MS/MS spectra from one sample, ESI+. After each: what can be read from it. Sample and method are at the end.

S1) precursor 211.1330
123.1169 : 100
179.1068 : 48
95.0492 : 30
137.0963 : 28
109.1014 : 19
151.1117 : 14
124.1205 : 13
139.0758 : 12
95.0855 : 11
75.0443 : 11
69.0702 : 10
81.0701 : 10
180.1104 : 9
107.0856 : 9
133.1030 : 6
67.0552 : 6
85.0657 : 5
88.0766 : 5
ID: The ion is C12H19O3+. (p = 1.00). RT 3.4 min.
Peak formulas, by exact mass: 179.1068: C11H15O2+ (loss of CH4O) | 151.1117: C10H15O+ (loss of C2H4O2) | 139.0758: C8H11O2+ (loss of C4H8O) | 137.0963: C9H13O+ (loss of C3H6O2) | 123.1169: C9H15+ (loss of C3H4O3) | 109.1014: C8H13+ (loss of C4H6O3) | 107.0856: C8H11+ (loss of C4H8O3) | 95.0855: C7H11+ (loss of C5H8O3) | 95.0492: C6H7O+ (loss of C6H12O2) | 85.0657: C5H9O+ (loss of C7H10O2) | 81.0701: C6H9+ (loss of C6H10O3) | 75.0443: C3H7O2+ (loss of C9H12O) | 69.0702: C5H9+ (loss of C7H10O3) | 67.0552: C5H7+ (loss of C7H12O3)

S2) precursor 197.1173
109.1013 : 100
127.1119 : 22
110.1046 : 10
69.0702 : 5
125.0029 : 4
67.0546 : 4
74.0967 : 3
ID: The ion is C11H17O3+. (p = 0.94). RT 3.4 min.
Peak formulas, by exact mass: 127.1119: C8H15O+ (loss of C3H2O2) | 109.1013: C8H13+ (loss of C3H4O3) | 69.0702: C5H9+ (loss of C6H8O3)

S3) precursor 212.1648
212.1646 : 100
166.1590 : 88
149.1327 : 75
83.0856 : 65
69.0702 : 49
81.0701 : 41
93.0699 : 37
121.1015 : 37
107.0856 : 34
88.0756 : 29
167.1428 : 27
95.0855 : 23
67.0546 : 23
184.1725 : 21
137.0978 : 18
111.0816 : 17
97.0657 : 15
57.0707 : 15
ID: Level 3: related to the [M+H-H2O]+ ion of Dodecanedioic acid, O=C(O)CCCCCCCCCCC(=O)O, with +HN -O (-0.9840 Da). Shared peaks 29, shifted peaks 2. Ion formula C12H22NO2+. Likely change: O replaced by NH (such as acid to amide). Treat the relationship as a lead only. RT 3.5 min.
Peak formulas, by exact mass: 212.1646: precursor | 167.1428: C11H19O+ (loss of CH3NO) | 166.1590: C11H20N+ (loss of CH2O2) | 149.1327: C11H17+ (loss of CH5NO2) | 121.1015: C9H13+ (loss of C3H9NO2) | 107.0856: C8H11+ (loss of C4H11NO2) | 97.0657: C6H9O+ (loss of C6H13NO) | 95.0855: C7H11+ (loss of C5H11NO2) | 93.0699: C7H9+ (loss of C5H13NO2) | 88.0756: C4H10NO+ (loss of C8H12O) | 83.0856: C6H11+ (loss of C6H11NO2) | 81.0701: C6H9+ (loss of C6H13NO2) | 69.0702: C5H9+ (loss of C7H13NO2) | 67.0546: C5H7+ (loss of C7H15NO2) | 57.0707: C4H9+ (loss of C8H13NO2)

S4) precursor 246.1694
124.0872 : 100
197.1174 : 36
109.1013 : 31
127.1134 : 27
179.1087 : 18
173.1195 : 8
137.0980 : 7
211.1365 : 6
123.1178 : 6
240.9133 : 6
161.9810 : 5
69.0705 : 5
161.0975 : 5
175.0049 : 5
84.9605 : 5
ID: Likely formula C12H20O4 ([M+NH4]+, ion C12H24NO4+). (p = 0.98). RT 3.5 min.
Peak formulas, by exact mass: 197.1174: C11H17O3+ (loss of CH7NO) | 123.1178: C9H15+ (loss of C3H9NO4) | 109.1013: C8H13+ (loss of C4H11NO4) | 69.0705: C5H9+ (loss of C7H15NO4)

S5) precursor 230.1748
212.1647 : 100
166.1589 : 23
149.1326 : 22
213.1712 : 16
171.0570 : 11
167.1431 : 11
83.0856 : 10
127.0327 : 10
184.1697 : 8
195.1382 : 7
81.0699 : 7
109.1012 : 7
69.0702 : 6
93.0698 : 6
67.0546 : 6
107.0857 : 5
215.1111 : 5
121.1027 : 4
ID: Likely formula C12H23NO3 ([M+H]+, ion C12H24NO3+). (p = 0.95). RT 3.5 min.
Peak formulas, by exact mass: 212.1647: C12H22NO2+ (loss of H2O) | 195.1382: C12H19O2+ (loss of H2O + NH3) | 184.1697: C11H22NO+ (loss of CH2O2) | 167.1431: C11H19O+ (loss of CH5NO2) | 166.1589: C11H20N+ (loss of CH2O2 + H2O) | 149.1326: C11H17+ (loss of CH7NO3) | 109.1012: C8H13+ (loss of C4H11NO3) | 107.0857: C8H11+ (loss of C4H13NO3) | 93.0698: C7H9+ (loss of C5H15NO3) | 83.0856: C6H11+ (loss of C6H13NO3) | 81.0699: C6H9+ (loss of C6H15NO3) | 69.0702: C5H9+ (loss of C7H15NO3) | 67.0546: C5H7+ (loss of C7H17NO3)
Ranked candidates for C12H23NO3 [M+H]+: 12-amino-12-oxododecanoic acid, NC(=O)CCCCCCCCCCC(=O)O (in silico), p=0.21 | none of these, p=0.79

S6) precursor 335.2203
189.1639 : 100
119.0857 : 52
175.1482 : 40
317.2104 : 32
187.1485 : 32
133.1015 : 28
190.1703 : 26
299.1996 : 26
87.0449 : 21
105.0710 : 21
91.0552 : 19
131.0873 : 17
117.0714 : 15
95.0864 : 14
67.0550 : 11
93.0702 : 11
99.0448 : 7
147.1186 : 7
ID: The ion is C20H31O4+. (p = 1.00). RT 3.5 min.
Peak formulas, by exact mass: 317.2104: C20H29O3+ (loss of H2O) | 299.1996: C20H27O2+ (loss of 2 H2O) | 189.1639: C14H21+ (loss of C6H10O4) | 187.1485: C14H19+ (loss of C6H12O4) | 175.1482: C13H19+ (loss of C7H12O4) | 133.1015: C10H13+ | 119.0857: C9H11+ | 105.0710: C8H9+ | 99.0448: C5H7O2+ | 95.0864: C7H11+ | 93.0702: C7H9+ | 91.0552: C7H7+ | 87.0449: C4H7O2+ | 67.0550: C5H7+

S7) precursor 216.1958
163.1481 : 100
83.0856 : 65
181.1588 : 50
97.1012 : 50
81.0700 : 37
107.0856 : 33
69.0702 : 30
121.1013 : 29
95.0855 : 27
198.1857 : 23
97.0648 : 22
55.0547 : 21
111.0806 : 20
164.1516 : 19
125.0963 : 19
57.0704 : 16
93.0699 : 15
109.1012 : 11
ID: The ion is C12H26NO2+. Class: Fatty Acyls. (p = 1.00). RT 3.5 min.
Peak formulas, by exact mass: 198.1857: C12H24NO+ (loss of H2O) | 181.1588: C12H21O+ (loss of H2O + NH3) | 163.1481: C12H19+ (loss of 2 H2O + NH3) | 121.1013: C9H13+ (loss of C3H13NO2) | 111.0806: C7H11O+ (loss of C5H15NO) | 109.1012: C8H13+ (loss of C4H13NO2) | 107.0856: C8H11+ (loss of C4H15NO2) | 97.1012: C7H13+ (loss of C5H13NO2) | 97.0648: C6H9O+ (loss of C6H17NO) | 95.0855: C7H11+ (loss of C5H15NO2) | 93.0699: C7H9+ (loss of C5H17NO2) | 83.0856: C6H11+ (loss of C6H15NO2) | 81.0700: C6H9+ (loss of C6H17NO2) | 69.0702: C5H9+ (loss of C7H17NO2) | 57.0704: C4H9+ (loss of C8H17NO2) | 55.0547: C4H7+ (loss of C8H19NO2)

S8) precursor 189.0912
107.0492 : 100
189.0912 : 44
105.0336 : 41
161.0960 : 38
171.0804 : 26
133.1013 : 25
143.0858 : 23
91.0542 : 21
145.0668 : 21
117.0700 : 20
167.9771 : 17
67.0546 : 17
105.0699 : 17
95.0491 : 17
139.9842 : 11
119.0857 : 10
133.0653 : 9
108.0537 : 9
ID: The ion is C12H13O2+. (p = 0.99). RT 3.5 min.
Peak formulas, by exact mass: 189.0912: precursor | 171.0804: C12H11O+ (loss of H2O) | 161.0960: C11H13O+ (loss of CO) | 143.0858: C11H11+ (loss of CH2O2) | 133.1013: C10H13+ (loss of C2O2) | 133.0653: C9H9O+ (loss of C3H4O) | 119.0857: C9H11+ (loss of C3H2O2) | 117.0700: C9H9+ (loss of C3H4O2) | 107.0492: C7H7O+ (loss of C5H6O) | 105.0699: C8H9+ (loss of C4H4O2) | 105.0336: C7H5O+ (loss of C5H8O) | 95.0491: C6H7O+ (loss of C6H6O) | 91.0542: C7H7+ (loss of C5H6O2) | 67.0546: C5H7+ (loss of C7H6O2)

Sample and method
Sample origin: Mus musculus
Mass spectrometer: Q-Exactive
Preparation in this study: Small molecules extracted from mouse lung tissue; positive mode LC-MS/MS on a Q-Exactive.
Latitude and longitude as deposited: 32.84 N, 117.26 W
Setting: On counter
Time: 4 weeks
Method: positive mode LC-MS/MS, Q-Exactive
Medium: high-fat diet
Genotype: LDLR knockout
Material: lung tissue
Treatment: air control
Data set: Mouse Lung Tissue Extract
Repository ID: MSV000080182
